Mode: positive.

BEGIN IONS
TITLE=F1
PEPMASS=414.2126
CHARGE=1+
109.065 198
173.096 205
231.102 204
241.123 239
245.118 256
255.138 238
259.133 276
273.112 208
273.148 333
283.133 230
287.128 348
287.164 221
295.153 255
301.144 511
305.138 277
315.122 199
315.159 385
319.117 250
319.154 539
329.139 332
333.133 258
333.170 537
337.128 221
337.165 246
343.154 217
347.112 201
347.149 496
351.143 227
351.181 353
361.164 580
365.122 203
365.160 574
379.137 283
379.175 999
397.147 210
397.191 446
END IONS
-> C20H32NO8+; most likely C20H28O8 as [M+NH4]+. No structure assigned. Estimated probability 0.99. RT 397 s.
Fragment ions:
- 379.175: C20H27O7+
- 365.160: C19H25O7+
- 361.164: C20H25O6+
- 351.181: C19H27O6+
- 351.143: C18H23O7+
- 347.149: C19H23O6+
- 343.154: C20H23O5+
- 337.165: C18H25O6+
- 337.128: C17H21O7+
- 333.170: C19H25O5+
- 333.133: C18H21O6+
- 329.139: C19H21O5+
- 319.154: C18H23O5+
- 319.117: C17H19O6+
- 315.159: C19H23O4+
- 315.122: C18H19O5+
- 305.138: C17H21O5+
- 301.144: C18H21O4+
- 287.164: C18H23O3+
- 287.128: C17H19O4+
- 283.133: C18H19O3+
- 273.148: C17H21O3+
- 255.138: C17H19O2+
- 173.096: C12H13O+
- 109.065: C7H9O+

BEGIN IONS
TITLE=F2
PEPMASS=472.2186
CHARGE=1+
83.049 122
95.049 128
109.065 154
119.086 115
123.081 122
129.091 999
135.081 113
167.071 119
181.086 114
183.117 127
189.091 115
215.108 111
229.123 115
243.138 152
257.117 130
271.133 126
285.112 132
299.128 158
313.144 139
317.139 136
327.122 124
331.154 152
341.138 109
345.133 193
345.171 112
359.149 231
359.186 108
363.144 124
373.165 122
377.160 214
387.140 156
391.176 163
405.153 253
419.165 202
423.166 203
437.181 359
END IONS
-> C22H34NO10+; most likely C22H30O10 as [M+NH4]+. No structure assigned. Estimated probability 0.94. RT 396 s.
Fragment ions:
- 437.181: C22H29O9+
- 423.166: C21H27O9+
- 391.176: C21H27O7+
- 377.160: C20H25O7+
- 373.165: C21H25O6+
- 363.144: C19H23O7+
- 359.186: C21H27O5+
- 359.149: C20H23O6+
- 345.171: C20H25O5+
- 345.133: C19H21O6+
- 341.138: C20H21O5+
- 331.154: C19H23O5+
- 327.122: C19H19O5+
- 313.144: C19H21O4+
- 257.117: C16H17O3+
- 243.138: C16H19O2+
- 229.123: C15H17O2+
- 215.108: C14H15O2+
- 189.091: C12H13O2+
- 183.117: C14H15+
- 181.086: C10H13O3+
- 167.071: C9H11O3+
- 135.081: C9H11O+
- 129.091: C7H13O2+
- 123.081: C8H11O+
- 119.086: C9H11+
- 109.065: C7H9O+
- 95.049: C6H7O+
- 83.049: C5H7O+

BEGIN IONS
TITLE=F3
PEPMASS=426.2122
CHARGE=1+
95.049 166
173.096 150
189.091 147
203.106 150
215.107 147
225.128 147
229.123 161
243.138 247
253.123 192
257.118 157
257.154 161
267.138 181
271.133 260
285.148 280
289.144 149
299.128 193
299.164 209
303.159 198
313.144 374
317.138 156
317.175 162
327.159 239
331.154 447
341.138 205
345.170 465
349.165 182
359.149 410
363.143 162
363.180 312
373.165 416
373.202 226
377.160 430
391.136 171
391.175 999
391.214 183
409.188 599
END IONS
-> C21H32NO8+; most likely C21H28O8 as [M+NH4]+. No structure assigned. Estimated probability 0.93. RT 400 s.
Fragment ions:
- 391.175: C21H27O7+
- 377.160: C20H25O7+
- 373.165: C21H25O6+
- 363.180: C20H27O6+
- 363.143: C19H23O7+
- 359.149: C20H23O6+
- 349.165: C19H25O6+
- 345.170: C20H25O5+
- 341.138: C20H21O5+
- 331.154: C19H23O5+
- 327.159: C20H23O4+
- 317.175: C19H25O4+
- 317.138: C18H21O5+
- 313.144: C19H21O4+
- 303.159: C18H23O4+
- 299.164: C19H23O3+
- 299.128: C18H19O4+
- 289.144: C17H21O4+
- 285.148: C18H21O3+
- 267.138: C18H19O2+
- 257.154: C17H21O2+
- 243.138: C16H19O2+
- 229.123: C15H17O2+
- 225.128: C16H17O+
- 215.107: C14H15O2+
- 203.106: C13H15O2+
- 189.091: C12H13O2+
- 173.096: C12H13O+
- 95.049: C6H7O+

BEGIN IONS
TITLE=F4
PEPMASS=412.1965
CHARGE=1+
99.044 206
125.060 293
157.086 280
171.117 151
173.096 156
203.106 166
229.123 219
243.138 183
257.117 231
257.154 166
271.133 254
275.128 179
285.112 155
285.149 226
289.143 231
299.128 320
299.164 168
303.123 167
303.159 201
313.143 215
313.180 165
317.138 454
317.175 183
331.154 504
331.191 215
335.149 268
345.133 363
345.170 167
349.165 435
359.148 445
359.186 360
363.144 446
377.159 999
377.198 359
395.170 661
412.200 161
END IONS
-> C20H30NO8+; most likely C20H26O8 as [M+NH4]+. No structure assigned. Estimated probability 0.95. RT 391 s.
Fragment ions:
- 412.200: precursor
- 395.170: C20H27O8+
- 377.159: C20H25O7+
- 363.144: C19H23O7+
- 359.148: C20H23O6+
- 349.165: C19H25O6+
- 345.133: C19H21O6+
- 335.149: C18H23O6+
- 331.154: C19H23O5+
- 317.175: C19H25O4+
- 317.138: C18H21O5+
- 313.143: C19H21O4+
- 303.159: C18H23O4+
- 303.123: C17H19O5+
- 299.164: C19H23O3+
- 299.128: C18H19O4+
- 289.143: C17H21O4+
- 285.149: C18H21O3+
- 285.112: C17H17O4+
- 275.128: C16H19O4+
- 271.133: C17H19O3+
- 257.154: C17H21O2+
- 243.138: C16H19O2+
- 229.123: C15H17O2+
- 203.106: C13H15O2+
- 173.096: C12H13O+
- 171.117: C13H15+
- 157.086: C8H13O3+
- 125.060: C7H9O2+
- 99.044: C5H7O2+

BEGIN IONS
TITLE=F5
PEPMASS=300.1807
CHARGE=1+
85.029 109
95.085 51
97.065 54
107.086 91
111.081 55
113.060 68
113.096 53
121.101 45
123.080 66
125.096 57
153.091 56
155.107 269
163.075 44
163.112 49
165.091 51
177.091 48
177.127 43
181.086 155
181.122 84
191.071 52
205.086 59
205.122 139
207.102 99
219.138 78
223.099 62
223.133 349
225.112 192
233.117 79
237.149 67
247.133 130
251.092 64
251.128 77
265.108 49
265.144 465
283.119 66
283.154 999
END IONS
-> C15H26NO5+; most likely C15H22O5 as [M+NH4]+. No structure assigned. Estimated probability 0.96. RT 392 s.
Fragment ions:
- 283.154: C15H23O5+
- 265.144: C15H21O4+
- 251.128: C14H19O4+
- 247.133: C15H19O3+
- 237.149: C14H21O3+
- 233.117: C14H17O3+
- 225.112: C12H17O4+
- 223.133: C13H19O3+
- 219.138: C14H19O2+
- 207.102: C12H15O3+
- 205.122: C13H17O2+
- 205.086: C12H13O3+
- 181.122: C11H17O2+
- 181.086: C10H13O3+
- 177.127: C12H17O+
- 165.091: C10H13O2+
- 163.112: C11H15O+
- 163.075: C10H11O2+
- 155.107: C9H15O2+
- 153.091: C9H13O2+
- 125.096: C8H13O+
- 123.080: C8H11O+
- 121.101: C9H13+
- 113.096: C7H13O+
- 113.060: C6H9O2+
- 111.081: C7H11O+
- 107.086: C8H11+
- 97.065: C6H9O+
- 95.085: C7H11+
- 85.029: C4H5O2+

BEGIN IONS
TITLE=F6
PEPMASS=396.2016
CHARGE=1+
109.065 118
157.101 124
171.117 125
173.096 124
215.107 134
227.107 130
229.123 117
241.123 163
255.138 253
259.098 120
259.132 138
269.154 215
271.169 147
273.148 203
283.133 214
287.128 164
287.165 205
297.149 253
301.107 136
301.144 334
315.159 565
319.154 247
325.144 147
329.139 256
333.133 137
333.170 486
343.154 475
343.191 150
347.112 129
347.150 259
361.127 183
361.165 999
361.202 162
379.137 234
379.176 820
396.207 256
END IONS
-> C20H30NO7+; most likely C20H26O7 as [M+NH4]+. No structure assigned. Estimated probability 0.98. RT 395 s.
Fragment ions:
- 379.176: C20H27O7+
- 361.165: C20H25O6+
- 347.150: C19H23O6+
- 343.154: C20H23O5+
- 333.170: C19H25O5+
- 333.133: C18H21O6+
- 329.139: C19H21O5+
- 325.144: C20H21O4+
- 319.154: C18H23O5+
- 315.159: C19H23O4+
- 301.144: C18H21O4+
- 301.107: C17H17O5+
- 297.149: C19H21O3+
- 287.165: C18H23O3+
- 287.128: C17H19O4+
- 283.133: C18H19O3+
- 273.148: C17H21O3+
- 271.169: C18H23O2+
- 269.154: C18H21O2+
- 259.132: C16H19O3+
- 255.138: C17H19O2+
- 229.123: C15H17O2+
- 215.107: C14H15O2+
- 173.096: C12H13O+
- 171.117: C13H15+
- 157.101: C12H13+
- 109.065: C7H9O+

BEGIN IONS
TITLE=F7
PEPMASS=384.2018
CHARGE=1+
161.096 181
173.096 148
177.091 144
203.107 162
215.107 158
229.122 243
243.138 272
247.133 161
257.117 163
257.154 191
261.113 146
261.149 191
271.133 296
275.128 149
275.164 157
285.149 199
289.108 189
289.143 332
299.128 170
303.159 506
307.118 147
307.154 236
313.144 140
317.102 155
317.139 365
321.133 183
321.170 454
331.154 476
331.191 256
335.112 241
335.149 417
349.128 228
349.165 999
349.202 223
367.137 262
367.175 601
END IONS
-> C19H30NO7+; most likely C19H26O7 as [M+NH4]+. No structure assigned. Estimated probability 0.97. RT 402 s.
Fragment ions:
- 367.175: C19H27O7+
- 349.165: C19H25O6+
- 335.149: C18H23O6+
- 331.154: C19H23O5+
- 321.170: C18H25O5+
- 321.133: C17H21O6+
- 317.139: C18H21O5+
- 313.144: C19H21O4+
- 307.154: C17H23O5+
- 307.118: C16H19O6+
- 303.159: C18H23O4+
- 299.128: C18H19O4+
- 289.143: C17H21O4+
- 289.108: C16H17O5+
- 285.149: C18H21O3+
- 275.164: C17H23O3+
- 275.128: C16H19O4+
- 271.133: C17H19O3+
- 261.149: C16H21O3+
- 257.154: C17H21O2+
- 257.117: C16H17O3+
- 247.133: C15H19O3+
- 243.138: C16H19O2+
- 203.107: C13H15O2+
- 177.091: C11H13O2+
- 173.096: C12H13O+
- 161.096: C11H13O+

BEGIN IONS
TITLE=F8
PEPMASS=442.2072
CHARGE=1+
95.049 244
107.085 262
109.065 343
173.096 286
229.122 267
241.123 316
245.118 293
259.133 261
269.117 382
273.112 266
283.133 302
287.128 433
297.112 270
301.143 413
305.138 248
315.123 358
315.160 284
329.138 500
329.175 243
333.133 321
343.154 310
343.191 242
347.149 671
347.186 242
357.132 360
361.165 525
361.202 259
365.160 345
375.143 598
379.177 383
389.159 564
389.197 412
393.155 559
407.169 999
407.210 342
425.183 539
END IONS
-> C21H32NO9+; most likely C21H28O9 as [M+NH4]+. No structure assigned. Estimated probability 0.97. RT 392 s.
Fragment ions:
- 407.169: C21H27O8+
- 393.155: C20H25O8+
- 389.159: C21H25O7+
- 379.177: C20H27O7+
- 375.143: C20H23O7+
- 365.160: C19H25O7+
- 361.165: C20H25O6+
- 347.186: C20H27O5+
- 347.149: C19H23O6+
- 343.154: C20H23O5+
- 333.133: C18H21O6+
- 329.175: C20H25O4+
- 329.138: C19H21O5+
- 315.160: C19H23O4+
- 315.123: C18H19O5+
- 305.138: C17H21O5+
- 301.143: C18H21O4+
- 297.112: C18H17O4+
- 283.133: C18H19O3+
- 259.133: C16H19O3+
- 245.118: C15H17O3+
- 241.123: C16H17O2+
- 229.122: C15H17O2+
- 173.096: C12H13O+
- 109.065: C7H9O+
- 107.085: C8H11+
- 95.049: C6H7O+

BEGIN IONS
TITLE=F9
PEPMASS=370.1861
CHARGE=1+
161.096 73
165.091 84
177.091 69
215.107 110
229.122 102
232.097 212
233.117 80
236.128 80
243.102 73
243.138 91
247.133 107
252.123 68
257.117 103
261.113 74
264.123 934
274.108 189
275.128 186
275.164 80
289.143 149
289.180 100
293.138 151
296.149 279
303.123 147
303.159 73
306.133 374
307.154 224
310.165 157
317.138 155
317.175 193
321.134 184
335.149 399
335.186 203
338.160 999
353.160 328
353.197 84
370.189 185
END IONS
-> Composition C18H28NO7+; not identified further. Estimated probability 0.99. RT 401 s.
Fragment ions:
- 370.189: precursor
- 353.160: C18H25O7+
- 338.160: C17H24NO6+
- 335.149: C18H23O6+
- 321.134: C17H21O6+
- 317.138: C18H21O5+
- 310.165: C16H24NO5+
- 307.154: C17H23O5+
- 306.133: C16H20NO5+
- 303.123: C17H19O5+
- 296.149: C15H22NO5+
- 293.138: C16H21O5+
- 289.143: C17H21O4+
- 275.164: C17H23O3+
- 275.128: C16H19O4+
- 274.108: C15H16NO4+
- 264.123: C14H18NO4+
- 261.113: C15H17O4+
- 257.117: C16H17O3+
- 252.123: C13H18NO4+
- 247.133: C15H19O3+
- 243.138: C16H19O2+
- 243.102: C15H15O3+
- 236.128: C13H18NO3+
- 233.117: C14H17O3+
- 229.122: C15H17O2+
- 177.091: C11H13O2+
- 165.091: C10H13O2+
- 161.096: C11H13O+

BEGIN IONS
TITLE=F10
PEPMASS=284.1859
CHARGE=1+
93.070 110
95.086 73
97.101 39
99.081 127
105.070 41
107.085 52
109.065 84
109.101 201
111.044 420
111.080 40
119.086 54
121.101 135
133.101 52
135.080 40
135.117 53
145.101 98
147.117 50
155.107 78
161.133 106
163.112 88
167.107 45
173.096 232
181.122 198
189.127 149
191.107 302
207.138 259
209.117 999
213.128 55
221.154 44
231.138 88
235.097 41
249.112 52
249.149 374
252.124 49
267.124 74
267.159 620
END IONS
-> C15H26NO4+; most likely C15H22O4 as [M+NH4]+. No structure assigned. Estimated probability 0.99. RT 396 s.
Fragment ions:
- 267.159: C15H23O4+
- 249.149: C15H21O3+
- 231.138: C15H19O2+
- 221.154: C14H21O2+
- 213.128: C15H17O+
- 209.117: C12H17O3+
- 207.138: C13H19O2+
- 191.107: C12H15O2+
- 189.127: C13H17O+
- 181.122: C11H17O2+
- 173.096: C12H13O+
- 167.107: C10H15O2+
- 163.112: C11H15O+
- 161.133: C12H17+
- 155.107: C9H15O2+
- 147.117: C11H15+
- 145.101: C11H13+
- 135.117: C10H15+
- 133.101: C10H13+
- 121.101: C9H13+
- 119.086: C9H11+
- 111.044: C6H7O2+
- 109.101: C8H13+
- 109.065: C7H9O+
- 107.085: C8H11+
- 105.070: C8H9+
- 99.081: C6H11O+
- 95.086: C7H11+
- 93.070: C7H9+

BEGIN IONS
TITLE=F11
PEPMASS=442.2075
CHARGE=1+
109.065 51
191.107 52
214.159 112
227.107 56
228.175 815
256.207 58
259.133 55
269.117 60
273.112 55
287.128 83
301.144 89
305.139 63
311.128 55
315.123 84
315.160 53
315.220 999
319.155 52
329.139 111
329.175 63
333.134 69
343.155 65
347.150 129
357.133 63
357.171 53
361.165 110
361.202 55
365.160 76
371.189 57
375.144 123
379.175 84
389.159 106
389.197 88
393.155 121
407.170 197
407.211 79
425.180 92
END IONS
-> Composition C21H32NO9+; not identified further. Estimated probability 1.00. RT 398 s.
Fragment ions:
- 425.180: C21H29O9+
- 407.170: C21H27O8+
- 393.155: C20H25O8+
- 389.159: C21H25O7+
- 379.175: C20H27O7+
- 375.144: C20H23O7+
- 365.160: C19H25O7+
- 361.165: C20H25O6+
- 357.133: C20H21O6+
- 347.150: C19H23O6+
- 343.155: C20H23O5+
- 333.134: C18H21O6+
- 329.175: C20H25O4+
- 329.139: C19H21O5+
- 319.155: C18H23O5+
- 315.160: C19H23O4+
- 315.123: C18H19O5+
- 311.128: C19H19O4+
- 305.139: C17H21O5+
- 301.144: C18H21O4+
- 259.133: C16H19O3+
- 256.207: C18H26N+
- 228.175: C16H22N+
- 227.107: C15H15O2+
- 214.159: C15H20N+
- 191.107: C12H15O2+
- 109.065: C7H9O+

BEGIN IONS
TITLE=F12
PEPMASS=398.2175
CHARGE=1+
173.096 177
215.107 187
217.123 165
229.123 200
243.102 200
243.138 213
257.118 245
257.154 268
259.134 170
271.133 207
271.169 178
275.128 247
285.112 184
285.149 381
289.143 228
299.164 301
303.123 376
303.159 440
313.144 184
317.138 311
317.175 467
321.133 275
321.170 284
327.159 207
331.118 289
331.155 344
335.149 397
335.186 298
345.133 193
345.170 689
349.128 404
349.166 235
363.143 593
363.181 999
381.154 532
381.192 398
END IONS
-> C20H32NO7+; most likely C20H28O7 as [M+NH4]+. No structure assigned. Estimated probability 0.98. RT 401 s.
Fragment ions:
- 381.192: C20H29O7+
- 363.181: C20H27O6+
- 349.166: C19H25O6+
- 345.170: C20H25O5+
- 335.186: C19H27O5+
- 335.149: C18H23O6+
- 331.155: C19H23O5+
- 327.159: C20H23O4+
- 321.170: C18H25O5+
- 321.133: C17H21O6+
- 317.175: C19H25O4+
- 317.138: C18H21O5+
- 313.144: C19H21O4+
- 303.159: C18H23O4+
- 303.123: C17H19O5+
- 299.164: C19H23O3+
- 289.143: C17H21O4+
- 285.149: C18H21O3+
- 285.112: C17H17O4+
- 271.169: C18H23O2+
- 271.133: C17H19O3+
- 257.154: C17H21O2+
- 217.123: C14H17O2+
- 215.107: C14H15O2+
- 173.096: C12H13O+

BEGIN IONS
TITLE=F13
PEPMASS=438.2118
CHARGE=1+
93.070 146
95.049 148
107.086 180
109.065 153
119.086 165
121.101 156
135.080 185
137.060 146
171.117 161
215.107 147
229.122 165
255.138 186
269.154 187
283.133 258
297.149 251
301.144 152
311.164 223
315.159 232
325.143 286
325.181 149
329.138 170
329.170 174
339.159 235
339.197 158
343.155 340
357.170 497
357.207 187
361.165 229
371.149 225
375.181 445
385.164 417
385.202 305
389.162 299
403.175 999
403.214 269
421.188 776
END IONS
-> C22H32NO8+; most likely C22H28O8 as [M+NH4]+. No structure assigned. Estimated probability 0.97. RT 399 s.
Fragment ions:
- 403.175: C22H27O7+
- 385.164: C22H25O6+
- 375.181: C21H27O6+
- 371.149: C21H23O6+
- 361.165: C20H25O6+
- 357.170: C21H25O5+
- 343.155: C20H23O5+
- 339.159: C21H23O4+
- 329.138: C19H21O5+
- 325.181: C21H25O3+
- 325.143: C20H21O4+
- 315.159: C19H23O4+
- 311.164: C20H23O3+
- 301.144: C18H21O4+
- 297.149: C19H21O3+
- 269.154: C18H21O2+
- 255.138: C17H19O2+
- 229.122: C15H17O2+
- 215.107: C14H15O2+
- 171.117: C13H15+
- 137.060: C8H9O2+
- 135.080: C9H11O+
- 121.101: C9H13+
- 119.086: C9H11+
- 109.065: C7H9O+
- 107.086: C8H11+
- 95.049: C6H7O+
- 93.070: C7H9+

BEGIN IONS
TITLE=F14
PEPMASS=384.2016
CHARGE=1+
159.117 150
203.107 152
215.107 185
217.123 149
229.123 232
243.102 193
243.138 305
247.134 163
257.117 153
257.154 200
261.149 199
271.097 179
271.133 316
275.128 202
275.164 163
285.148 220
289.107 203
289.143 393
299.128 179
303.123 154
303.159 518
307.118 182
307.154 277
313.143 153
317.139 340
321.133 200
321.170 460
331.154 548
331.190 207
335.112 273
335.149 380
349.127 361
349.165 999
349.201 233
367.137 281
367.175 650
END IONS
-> C19H30NO7+; most likely C19H26O7 as [M+NH4]+. No structure assigned. Estimated probability 0.97. RT 393 s.
Fragment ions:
- 367.175: C19H27O7+
- 349.165: C19H25O6+
- 335.149: C18H23O6+
- 331.154: C19H23O5+
- 321.170: C18H25O5+
- 321.133: C17H21O6+
- 317.139: C18H21O5+
- 313.143: C19H21O4+
- 307.154: C17H23O5+
- 307.118: C16H19O6+
- 303.159: C18H23O4+
- 303.123: C17H19O5+
- 299.128: C18H19O4+
- 289.143: C17H21O4+
- 289.107: C16H17O5+
- 285.148: C18H21O3+
- 275.164: C17H23O3+
- 275.128: C16H19O4+
- 271.133: C17H19O3+
- 271.097: C16H15O4+
- 261.149: C16H21O3+
- 257.154: C17H21O2+
- 257.117: C16H17O3+
- 247.134: C15H19O3+
- 243.138: C16H19O2+
- 217.123: C14H17O2+
- 203.107: C13H15O2+
- 159.117: C12H15+

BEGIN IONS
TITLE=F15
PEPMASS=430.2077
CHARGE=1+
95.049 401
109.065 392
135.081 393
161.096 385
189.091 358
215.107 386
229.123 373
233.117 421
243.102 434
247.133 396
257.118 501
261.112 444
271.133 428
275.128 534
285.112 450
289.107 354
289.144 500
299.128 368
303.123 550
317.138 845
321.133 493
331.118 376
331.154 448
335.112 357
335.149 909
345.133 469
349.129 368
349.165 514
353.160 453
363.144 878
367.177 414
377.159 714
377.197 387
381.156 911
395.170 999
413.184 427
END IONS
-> C20H32NO9+; most likely C20H28O9 as [M+NH4]+. No structure assigned. Estimated probability 0.96. RT 393 s.
Fragment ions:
- 395.170: C20H27O8+
- 377.159: C20H25O7+
- 363.144: C19H23O7+
- 353.160: C18H25O7+
- 349.165: C19H25O6+
- 349.129: C18H21O7+
- 345.133: C19H21O6+
- 335.149: C18H23O6+
- 335.112: C17H19O7+
- 331.154: C19H23O5+
- 331.118: C18H19O6+
- 321.133: C17H21O6+
- 317.138: C18H21O5+
- 303.123: C17H19O5+
- 299.128: C18H19O4+
- 289.144: C17H21O4+
- 285.112: C17H17O4+
- 271.133: C17H19O3+
- 247.133: C15H19O3+
- 233.117: C14H17O3+
- 229.123: C15H17O2+
- 215.107: C14H15O2+
- 189.091: C12H13O2+
- 161.096: C11H13O+
- 135.081: C9H11O+
- 109.065: C7H9O+
- 95.049: C6H7O+

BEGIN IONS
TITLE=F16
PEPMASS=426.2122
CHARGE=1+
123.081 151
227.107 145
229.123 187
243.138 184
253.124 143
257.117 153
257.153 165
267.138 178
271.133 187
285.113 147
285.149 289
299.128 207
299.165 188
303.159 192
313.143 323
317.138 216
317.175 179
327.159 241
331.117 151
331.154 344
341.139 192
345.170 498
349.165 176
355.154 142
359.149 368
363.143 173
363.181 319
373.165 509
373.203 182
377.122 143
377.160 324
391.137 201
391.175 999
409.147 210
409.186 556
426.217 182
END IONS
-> C21H32NO8+; most likely C21H28O8 as [M+NH4]+. No structure assigned. Estimated probability 0.96. RT 394 s.
Fragment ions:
- 426.217: precursor
- 409.186: C21H29O8+
- 391.175: C21H27O7+
- 377.160: C20H25O7+
- 373.165: C21H25O6+
- 363.181: C20H27O6+
- 363.143: C19H23O7+
- 359.149: C20H23O6+
- 355.154: C21H23O5+
- 349.165: C19H25O6+
- 345.170: C20H25O5+
- 341.139: C20H21O5+
- 331.154: C19H23O5+
- 331.117: C18H19O6+
- 327.159: C20H23O4+
- 317.175: C19H25O4+
- 317.138: C18H21O5+
- 313.143: C19H21O4+
- 303.159: C18H23O4+
- 299.165: C19H23O3+
- 299.128: C18H19O4+
- 285.149: C18H21O3+
- 267.138: C18H19O2+
- 257.153: C17H21O2+
- 243.138: C16H19O2+
- 229.123: C15H17O2+
- 227.107: C15H15O2+
- 123.081: C8H11O+

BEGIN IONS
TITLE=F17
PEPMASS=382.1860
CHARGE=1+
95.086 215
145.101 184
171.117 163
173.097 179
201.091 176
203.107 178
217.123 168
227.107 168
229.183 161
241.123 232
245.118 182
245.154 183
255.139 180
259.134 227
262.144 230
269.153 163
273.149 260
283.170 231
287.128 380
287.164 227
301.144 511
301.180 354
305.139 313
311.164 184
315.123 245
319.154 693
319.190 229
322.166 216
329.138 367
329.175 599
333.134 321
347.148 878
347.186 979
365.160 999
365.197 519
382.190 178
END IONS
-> Composition C19H28NO7+; not identified further. Estimated probability 0.99. RT 396 s.
Fragment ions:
- 382.190: precursor
- 365.160: C19H25O7+
- 347.148: C19H23O6+
- 333.134: C18H21O6+
- 329.138: C19H21O5+
- 322.166: C17H24NO5+
- 319.154: C18H23O5+
- 315.123: C18H19O5+
- 305.139: C17H21O5+
- 301.144: C18H21O4+
- 287.164: C18H23O3+
- 287.128: C17H19O4+
- 273.149: C17H21O3+
- 262.144: C15H20NO3+
- 259.134: C16H19O3+
- 255.139: C17H19O2+
- 245.154: C16H21O2+
- 245.118: C15H17O3+
- 241.123: C16H17O2+
- 229.183: C16H23N+•
- 217.123: C14H17O2+
- 203.107: C13H15O2+
- 201.091: C13H13O2+
- 173.097: C12H13O+
- 171.117: C13H15+
- 145.101: C11H13+
- 95.086: C7H11+

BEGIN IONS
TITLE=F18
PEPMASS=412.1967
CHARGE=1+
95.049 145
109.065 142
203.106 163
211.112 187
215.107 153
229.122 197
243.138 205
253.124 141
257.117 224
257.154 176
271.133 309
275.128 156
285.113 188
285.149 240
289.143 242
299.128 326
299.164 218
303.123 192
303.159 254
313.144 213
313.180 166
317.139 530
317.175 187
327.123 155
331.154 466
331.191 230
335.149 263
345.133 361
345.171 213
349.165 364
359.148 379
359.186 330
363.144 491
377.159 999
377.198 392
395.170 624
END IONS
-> C20H30NO8+; most likely C20H26O8 as [M+NH4]+. No structure assigned. Estimated probability 0.97. RT 397 s.
Fragment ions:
- 395.170: C20H27O8+
- 377.159: C20H25O7+
- 363.144: C19H23O7+
- 359.148: C20H23O6+
- 349.165: C19H25O6+
- 345.133: C19H21O6+
- 335.149: C18H23O6+
- 331.154: C19H23O5+
- 327.123: C19H19O5+
- 317.175: C19H25O4+
- 317.139: C18H21O5+
- 313.144: C19H21O4+
- 303.159: C18H23O4+
- 303.123: C17H19O5+
- 299.164: C19H23O3+
- 299.128: C18H19O4+
- 289.143: C17H21O4+
- 285.149: C18H21O3+
- 285.113: C17H17O4+
- 275.128: C16H19O4+
- 271.133: C17H19O3+
- 257.154: C17H21O2+
- 243.138: C16H19O2+
- 229.122: C15H17O2+
- 215.107: C14H15O2+
- 211.112: C15H15O+
- 203.106: C13H15O2+
- 109.065: C7H9O+
- 95.049: C6H7O+

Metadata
Source given for the study: Ocean Environmental Samples
Acquired on: Q Exactive
Method: Q Exactive LC-MS
Dataset: 220420 PlumesBlooms EnvMetabOrbi
